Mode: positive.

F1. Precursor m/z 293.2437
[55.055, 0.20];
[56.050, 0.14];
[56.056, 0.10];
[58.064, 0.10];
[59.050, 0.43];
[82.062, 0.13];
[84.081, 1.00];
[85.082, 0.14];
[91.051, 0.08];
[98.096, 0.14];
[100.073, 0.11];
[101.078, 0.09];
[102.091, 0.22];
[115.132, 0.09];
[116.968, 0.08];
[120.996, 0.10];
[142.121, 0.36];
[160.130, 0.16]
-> C14H32N2O4, [M+H]+: Edetol or an isomer (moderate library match). CC(O)CN(CCN(CC(C)O)CC(C)O)CC(C)O. Compound class: Organonitrogen compounds. RT 18 s.
Annotated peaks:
  142.121 = C8H16NO+
  102.091 = C5H12NO+
  98.096 = C6H12N+
  84.081 = C5H10N+
  59.050 = C3H7O+
  58.064 = C3H8N+
  56.050 = C3H6N+
  55.055 = C4H7+

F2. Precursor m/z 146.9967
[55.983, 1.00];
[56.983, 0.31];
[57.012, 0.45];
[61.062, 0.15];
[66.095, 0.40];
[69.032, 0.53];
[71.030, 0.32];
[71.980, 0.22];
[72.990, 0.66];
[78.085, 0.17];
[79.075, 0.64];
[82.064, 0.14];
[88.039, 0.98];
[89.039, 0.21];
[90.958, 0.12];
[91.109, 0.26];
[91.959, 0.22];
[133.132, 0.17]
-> No confident match or formula. RT 33 s.

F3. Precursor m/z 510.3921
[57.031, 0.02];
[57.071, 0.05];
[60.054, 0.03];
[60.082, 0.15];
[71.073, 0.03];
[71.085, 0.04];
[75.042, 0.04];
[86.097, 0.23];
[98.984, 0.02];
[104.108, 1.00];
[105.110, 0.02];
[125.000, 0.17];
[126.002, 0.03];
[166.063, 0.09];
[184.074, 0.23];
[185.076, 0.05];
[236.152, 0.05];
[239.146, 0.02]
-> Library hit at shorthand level: LPC O-18:0 | C26H56NO6P | [M+H]+. Class: ether lysophosphatidylcholine. RT 172 s.
Annotated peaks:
  125.000 = C2H6O4P+
  104.108 = C5H14NO+
  86.097 = C5H12N+
  71.085 = C5H11+
  60.082 = C3H10N+
  57.071 = C4H9+

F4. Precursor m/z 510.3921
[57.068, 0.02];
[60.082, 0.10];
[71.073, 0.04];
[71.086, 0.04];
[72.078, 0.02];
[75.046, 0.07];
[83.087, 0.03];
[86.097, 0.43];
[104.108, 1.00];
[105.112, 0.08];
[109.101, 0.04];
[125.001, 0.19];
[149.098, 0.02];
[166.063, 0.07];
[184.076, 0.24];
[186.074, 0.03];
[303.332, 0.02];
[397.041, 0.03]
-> [M+H]+ of LPC O-18:0, C26H56NO6P; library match, given at the level the spectrum supports. The spectrum gives chain length, not branching or attachment site. RT 204 s.
Annotated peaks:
  125.001 = C2H6O4P+
  104.108 = C5H14NO+
  86.097 = C5H12N+
  71.086 = C5H11+
  60.082 = C3H10N+
  57.068 = C4H9+

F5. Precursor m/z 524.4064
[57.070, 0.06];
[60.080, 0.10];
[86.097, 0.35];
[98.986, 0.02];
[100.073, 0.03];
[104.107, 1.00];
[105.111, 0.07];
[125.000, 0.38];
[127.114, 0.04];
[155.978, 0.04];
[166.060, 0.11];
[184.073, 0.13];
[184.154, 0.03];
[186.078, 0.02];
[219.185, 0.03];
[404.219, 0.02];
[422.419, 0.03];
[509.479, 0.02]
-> Composition C27H59NO6P+; not identified further. Likely class: Glycerophospholipids. (p = 1.00). RT 233 s.
Annotated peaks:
  184.073 = C5H15NO4P+
  125.000 = C2H6O4P+
  104.107 = C5H14NO+
  86.097 = C5H12N+
  60.080 = C3H10N+
  57.070 = C4H9+

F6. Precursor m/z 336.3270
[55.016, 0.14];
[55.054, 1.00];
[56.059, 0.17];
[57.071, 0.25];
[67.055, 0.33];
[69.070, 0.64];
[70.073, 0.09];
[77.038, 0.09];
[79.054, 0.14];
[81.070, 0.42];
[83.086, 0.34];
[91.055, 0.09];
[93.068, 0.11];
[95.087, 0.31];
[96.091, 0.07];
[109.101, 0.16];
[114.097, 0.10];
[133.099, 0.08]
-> Composition C22H42NO+; not identified further. (p = 1.00). RT 238 s.
Annotated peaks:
  109.101 = C8H13+
  95.087 = C7H11+
  93.068 = C7H9+
  91.055 = C7H7+
  83.086 = C6H11+
  81.070 = C6H9+
  79.054 = C6H7+
  77.038 = C6H5+
  69.070 = C5H9+
  67.055 = C5H7+
  57.071 = C4H9+
  55.054 = C4H7+

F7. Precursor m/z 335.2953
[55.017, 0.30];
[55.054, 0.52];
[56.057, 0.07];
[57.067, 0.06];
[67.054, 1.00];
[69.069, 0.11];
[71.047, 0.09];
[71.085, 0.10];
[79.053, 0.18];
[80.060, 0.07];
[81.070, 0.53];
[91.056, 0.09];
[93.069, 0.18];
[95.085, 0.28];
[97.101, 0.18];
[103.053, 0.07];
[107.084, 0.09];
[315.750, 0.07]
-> Composition C22H39O2+; not identified further. (p = 0.99). RT 247 s.
Annotated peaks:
  103.053 = C8H7+
  97.101 = C7H13+
  95.085 = C7H11+
  93.069 = C7H9+
  81.070 = C6H9+
  79.053 = C6H7+
  71.085 = C5H11+
  69.069 = C5H9+
  67.054 = C5H7+
  55.054 = C4H7+
  55.017 = C3H3O+

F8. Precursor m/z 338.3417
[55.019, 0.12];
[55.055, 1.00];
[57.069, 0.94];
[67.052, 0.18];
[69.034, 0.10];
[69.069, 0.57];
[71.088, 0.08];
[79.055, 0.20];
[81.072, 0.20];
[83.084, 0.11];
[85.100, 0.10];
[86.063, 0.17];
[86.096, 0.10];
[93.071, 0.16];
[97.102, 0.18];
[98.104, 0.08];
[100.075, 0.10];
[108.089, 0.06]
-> C22H44NO+; most likely C22H43NO as [M+H]+. No structure assigned. Likely class: Fatty Acyls. (p = 0.92). RT 293 s.
Annotated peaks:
  100.075 = C5H10NO+
  97.102 = C7H13+
  93.071 = C7H9+
  86.096 = C5H12N+
  85.100 = C6H13+
  79.055 = C6H7+
  69.069 = C5H9+
  69.034 = C4H5O+
  57.069 = C4H9+
  55.055 = C4H7+
  55.019 = C3H3O+

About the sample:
Organism listed for the study: Marine sponges, algae and tunicates
Study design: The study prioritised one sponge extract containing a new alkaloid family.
Method: UPLC-QTOF MS/MS, Agilent 6545
Extract: n-BuOH partition of EtOH extract
Material: marine sponge n-BuOH extract
Dataset: Marine Specimens Lab
MassIVE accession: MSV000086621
